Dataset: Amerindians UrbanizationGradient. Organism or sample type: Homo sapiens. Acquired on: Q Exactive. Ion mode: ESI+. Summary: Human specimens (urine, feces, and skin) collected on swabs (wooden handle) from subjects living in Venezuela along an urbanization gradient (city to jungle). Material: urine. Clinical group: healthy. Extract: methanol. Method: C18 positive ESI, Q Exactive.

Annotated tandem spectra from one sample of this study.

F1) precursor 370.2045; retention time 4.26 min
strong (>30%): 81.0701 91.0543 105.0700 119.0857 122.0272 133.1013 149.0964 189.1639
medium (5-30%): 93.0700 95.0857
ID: C19H32NO4S+; most likely C19H31NO4S as [M+H]+. No structure assigned.
Peak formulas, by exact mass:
  81.0701 C6H9+
  91.0543 C7H7+
  93.0700 C7H9+
  95.0857 C7H11+
  105.0700 C8H9+
  119.0857 C9H11+
  122.0272 C3H8NO2S+
  133.1013 C10H13+
  149.0964 C10H13O+
  189.1639 C14H21+
Structure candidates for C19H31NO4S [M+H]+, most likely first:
  CCCCCCCC=CC=CC=CC(CC(=O)O)SCC(N)C(=O)O (in silico) (0.14)
  other (0.86)

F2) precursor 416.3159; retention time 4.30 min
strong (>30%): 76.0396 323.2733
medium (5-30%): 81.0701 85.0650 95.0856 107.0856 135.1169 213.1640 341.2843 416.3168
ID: Composition C26H42NO3+; not identified further.
Peak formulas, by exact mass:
  76.0396 C2H6NO2+
  81.0701 C6H9+
  85.0650 C5H9O+
  95.0856 C7H11+
  107.0856 C8H11+
  135.1169 C10H15+
  213.1640 C16H21+
  323.2733 C24H35+ (C2H7NO3 lost)
  341.2843 C24H37O+ (C2H5NO2 lost)
  416.3168 C26H42NO3+ (precursor)

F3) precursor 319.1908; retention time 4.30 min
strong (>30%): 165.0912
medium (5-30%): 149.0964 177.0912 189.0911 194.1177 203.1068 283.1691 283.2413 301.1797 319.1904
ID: Composition C19H27O4+; not identified further.
Peak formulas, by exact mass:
  149.0964 C10H13O+
  165.0912 C10H13O2+
  177.0912 C11H13O2+
  189.0911 C12H13O2+
  203.1068 C13H15O2+
  283.1691 C19H23O2+ (2 H2O lost)
  301.1797 C19H25O3+ (H2O lost)
  319.1904 C19H27O4+ (precursor)

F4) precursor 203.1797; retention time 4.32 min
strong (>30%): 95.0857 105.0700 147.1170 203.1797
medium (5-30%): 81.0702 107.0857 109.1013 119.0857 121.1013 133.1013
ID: Composition C15H23+; not identified further.
Peak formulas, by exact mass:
  81.0702 C6H9+
  95.0857 C7H11+
  105.0700 C8H9+ (C7H14 lost)
  107.0857 C8H11+ (C7H12 lost)
  109.1013 C8H13+ (C7H10 lost)
  119.0857 C9H11+ (C6H12 lost)
  121.1013 C9H13+ (C6H10 lost)
  133.1013 C10H13+ (C5H10 lost)
  147.1170 C11H15+ (C4H8 lost)
  203.1797 C15H23+ (precursor)

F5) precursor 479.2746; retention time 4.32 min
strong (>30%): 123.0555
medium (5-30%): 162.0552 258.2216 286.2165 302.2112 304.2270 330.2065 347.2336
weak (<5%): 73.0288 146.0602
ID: Composition C25H39N2O7+; not identified further.
Peak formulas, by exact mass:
  123.0555 C6H7N2O+
  146.0602 C9H8NO+
  162.0552 C9H8NO2+
  258.2216 C18H28N+
  286.2165 C19H28NO+
  302.2112 C19H28NO2+
  304.2270 C19H30NO2+
  330.2065 C20H28NO3+
  347.2336 C20H31N2O3+

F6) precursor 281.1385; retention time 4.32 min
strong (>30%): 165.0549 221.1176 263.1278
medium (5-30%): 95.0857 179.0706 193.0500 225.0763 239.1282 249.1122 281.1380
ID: C15H21O5+; most likely C15H20O5 as [M+H]+. No structure assigned.
Peak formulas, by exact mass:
  95.0857 C7H11+
  165.0549 C9H9O3+
  179.0706 C10H11O3+
  193.0500 C10H9O4+ (C5H12O lost)
  221.1176 C13H17O3+ (C2H4O2 lost)
  225.0763 C11H13O5+ (C4H8 lost)
  239.1282 C13H19O4+ (C2H2O lost)
  249.1122 C14H17O4+ (CH4O lost)
  263.1278 C15H19O4+ (H2O lost)
  281.1380 C15H21O5+ (precursor)

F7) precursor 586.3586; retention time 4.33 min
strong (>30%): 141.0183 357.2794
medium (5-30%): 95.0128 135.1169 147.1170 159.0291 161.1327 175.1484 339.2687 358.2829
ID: C30H52NO10+; most likely C30H48O10 as [M+NH4]+. No structure assigned. Class: Steroids and steroid derivatives.
Peak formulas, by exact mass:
  95.0128 C5H3O2+
  135.1169 C10H15+
  141.0183 C6H5O4+
  147.1170 C11H15+
  159.0291 C6H7O5+
  161.1327 C12H17+
  175.1484 C13H19+
  357.2794 C24H37O2+
Structure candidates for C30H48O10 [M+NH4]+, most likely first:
  hyodeoxycholate 6-O-(beta-glucuronate), CC(CCC(=O)O)C1CCC2C3CC(OC4OC(C(=O)O)C(O)C(O)C4O)C4CC(O)CCC4(C)C3CCC12C (0.10)
  CC(CCC(=O)O)C1CCC2C3C(O)CC4CC(OC5OC(C(=O)O)C(O)C(O)C5O)CCC4(C)C3CCC12C (0.10)
  chenodeoxycholoyl-24-O-(beta-glucuronate), CC(CCC(=O)OC1OC(C(=O)O)C(O)C(O)C1O)C1CCC2C3C(O)CC4CC(O)CCC4(C)C3CCC12C (0.05)
  deoxycholic acid 3-glucuronide, CC(CCC(=O)O)C1CCC2C3CCC4CC(OC5OC(C(=O)O)C(O)C(O)C5O)CCC4(C)C3CC(O)C12C (0.04)
  other (0.71)

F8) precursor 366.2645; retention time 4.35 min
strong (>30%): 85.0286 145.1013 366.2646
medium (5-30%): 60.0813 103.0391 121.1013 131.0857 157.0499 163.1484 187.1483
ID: [M+H]+ of CAR 14:3, C21H35NO4 (rule-based lipid annotation).
Peak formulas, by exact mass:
  60.0813 C3H10N+
  85.0286 C4H5O2+
  103.0391 C4H7O3+
  121.1013 C9H13+
  131.0857 C10H11+
  145.1013 C11H13+
  157.0499 C7H9O4+
  163.1484 C12H19+
  187.1483 C14H19+
  366.2646 C21H36NO4+ (precursor)

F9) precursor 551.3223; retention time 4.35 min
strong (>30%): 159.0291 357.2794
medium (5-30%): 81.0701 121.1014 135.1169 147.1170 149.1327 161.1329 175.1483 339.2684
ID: Composition C30H47O9+; not identified further.
Peak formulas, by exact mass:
  81.0701 C6H9+
  121.1014 C9H13+
  135.1169 C10H15+
  147.1170 C11H15+
  149.1327 C11H17+
  159.0291 C6H7O5+
  161.1329 C12H17+
  175.1483 C13H19+
  339.2684 C24H35O+
  357.2794 C24H37O2+

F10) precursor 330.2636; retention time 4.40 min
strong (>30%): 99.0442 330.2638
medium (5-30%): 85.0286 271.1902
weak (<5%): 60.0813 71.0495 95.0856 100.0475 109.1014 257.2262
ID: Composition C18H36NO4+; not identified further. Class: Fatty Acyls.
Peak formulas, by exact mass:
  85.0286 C4H5O2+
  99.0442 C5H7O2+
  271.1902 C15H27O4+ (C3H9N lost)
  330.2638 C18H36NO4+ (precursor)

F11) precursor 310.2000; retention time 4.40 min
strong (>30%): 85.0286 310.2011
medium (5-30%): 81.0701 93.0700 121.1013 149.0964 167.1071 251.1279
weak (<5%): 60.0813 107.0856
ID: [M+H]+ of CAR 10:3, C17H27NO4 (rule-based lipid annotation). Double-bond position and branching are not determined.
Peak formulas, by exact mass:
  60.0813 C3H10N+
  81.0701 C6H9+
  85.0286 C4H5O2+
  93.0700 C7H9+
  107.0856 C8H11+
  121.1013 C9H13+
  149.0964 C10H13O+
  167.1071 C10H15O2+
  251.1279 C14H19O4+ (C3H9N lost)
  310.2011 C17H28NO4+ (precursor)

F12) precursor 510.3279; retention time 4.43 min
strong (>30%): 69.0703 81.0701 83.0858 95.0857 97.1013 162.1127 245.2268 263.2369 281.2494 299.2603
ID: Composition C24H48NO10+; not identified further.
Peak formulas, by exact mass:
  69.0703 C5H9+
  81.0701 C6H9+
  83.0858 C6H11+
  95.0857 C7H11+
  97.1013 C7H13+
  162.1127 C7H16NO3+
  245.2268 C18H29+
  263.2369 C18H31O+
  299.2603 C21H33N+•

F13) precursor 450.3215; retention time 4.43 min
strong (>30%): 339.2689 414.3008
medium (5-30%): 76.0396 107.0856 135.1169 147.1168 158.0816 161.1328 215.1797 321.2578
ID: Putatively Glycoursodeoxycholic acid (C26H43NO5, [M+H]+): C(NC(=O)CCC(C)C1CCC2C3C(O)CC4CC(O)CCC4(C)C3CCC12C)C(=O)O Could also be glycodeoxycholic acid (CC(CCC(=O)NCC(=O)O)C1CCC2C3CCC4CC(O)CCC4(C)C3CC(O)C12C).
Peak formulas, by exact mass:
  76.0396 C2H6NO2+
  107.0856 C8H11+
  135.1169 C10H15+
  147.1168 C11H15+
  158.0816 C7H12NO3+
  161.1328 C12H17+
  215.1797 C16H23+
  321.2578 C24H33+
  339.2689 C24H35O+
  414.3008 C26H40NO3+ (2 H2O lost)

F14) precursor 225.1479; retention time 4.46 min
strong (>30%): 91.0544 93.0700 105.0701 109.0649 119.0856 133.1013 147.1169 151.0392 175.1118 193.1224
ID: Composition C13H21O3+; not identified further.
Peak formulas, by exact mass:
  91.0544 C7H7+
  93.0700 C7H9+
  105.0701 C8H9+
  109.0649 C7H9O+
  119.0856 C9H11+
  133.1013 C10H13+ (C3H8O3 lost)
  147.1169 C11H15+ (C2H6O3 lost)
  175.1118 C12H15O+ (CH6O2 lost)
  193.1224 C12H17O2+ (CH4O lost)

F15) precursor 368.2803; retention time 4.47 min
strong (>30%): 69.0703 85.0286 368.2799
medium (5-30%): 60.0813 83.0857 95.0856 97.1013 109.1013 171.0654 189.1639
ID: Fragments are those of a acylcarnitine. Mass fits CAR 14:2, C21H37NO4, as [M+H]+. The chain is known only by its carbons and double bonds.
Peak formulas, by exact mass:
  60.0813 C3H10N+
  69.0703 C5H9+
  83.0857 C6H11+
  85.0286 C4H5O2+
  95.0856 C7H11+
  97.1013 C7H13+
  109.1013 C8H13+
  171.0654 C8H11O4+
  189.1639 C14H21+
  368.2799 C21H38NO4+ (precursor)

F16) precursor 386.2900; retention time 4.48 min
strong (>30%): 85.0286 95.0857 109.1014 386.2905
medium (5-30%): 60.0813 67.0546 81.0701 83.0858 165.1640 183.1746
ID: Lipid: CAR 14:1;O (C21H39NO5, [M+H]+). The places of the oxygens and of any double bond are not determined.
Peak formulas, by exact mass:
  60.0813 C3H10N+
  67.0546 C5H7+
  81.0701 C6H9+
  83.0858 C6H11+
  85.0286 C4H5O2+
  95.0857 C7H11+
  109.1014 C8H13+
  165.1640 C12H21+
  183.1746 C12H23O+
  386.2905 C21H40NO5+ (precursor)

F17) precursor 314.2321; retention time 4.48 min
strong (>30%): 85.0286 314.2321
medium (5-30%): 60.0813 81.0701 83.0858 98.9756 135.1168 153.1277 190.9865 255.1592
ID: CAR 10:1, C17H31NO4, [M+H]+; acylcarnitine by its class-specific fragments.
Peak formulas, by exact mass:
  60.0813 C3H10N+
  81.0701 C6H9+
  83.0858 C6H11+
  85.0286 C4H5O2+
  135.1168 C10H15+
  153.1277 C10H17O+
  255.1592 C14H23O4+ (C3H9N lost)
  314.2321 C17H32NO4+ (precursor)

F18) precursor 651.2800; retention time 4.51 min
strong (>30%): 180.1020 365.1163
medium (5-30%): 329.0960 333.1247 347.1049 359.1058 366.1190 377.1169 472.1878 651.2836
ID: No annotation.

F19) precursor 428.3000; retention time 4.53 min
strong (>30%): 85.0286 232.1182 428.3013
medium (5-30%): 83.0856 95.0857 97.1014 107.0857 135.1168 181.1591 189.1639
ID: Level 3: CAR 16:2;O2 | C23H41NO6 | [M+H]+. The places of the oxygens and of any double bond are not determined.
Peak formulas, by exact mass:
  83.0856 C6H11+
  85.0286 C4H5O2+
  95.0857 C7H11+
  97.1014 C7H13+
  107.0857 C8H11+
  135.1168 C10H15+
  181.1591 C12H21O+
  189.1639 C14H21+
  232.1182 C10H18NO5+
  428.3013 C23H42NO6+ (precursor)

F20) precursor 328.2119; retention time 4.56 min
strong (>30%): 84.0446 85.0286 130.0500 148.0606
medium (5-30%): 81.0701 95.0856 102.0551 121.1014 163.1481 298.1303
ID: acylcarnitine; CAR 10:2;O; C17H29NO5; [M+H]+. The places of the oxygens and of any double bond are not determined.
Peak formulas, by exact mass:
  81.0701 C6H9+
  84.0446 C4H6NO+
  85.0286 C4H5O2+
  95.0856 C7H11+
  102.0551 C4H8NO2+
  121.1014 C9H13+
  130.0500 C5H8NO3+
  148.0606 C5H10NO4+
  163.1481 C12H19+
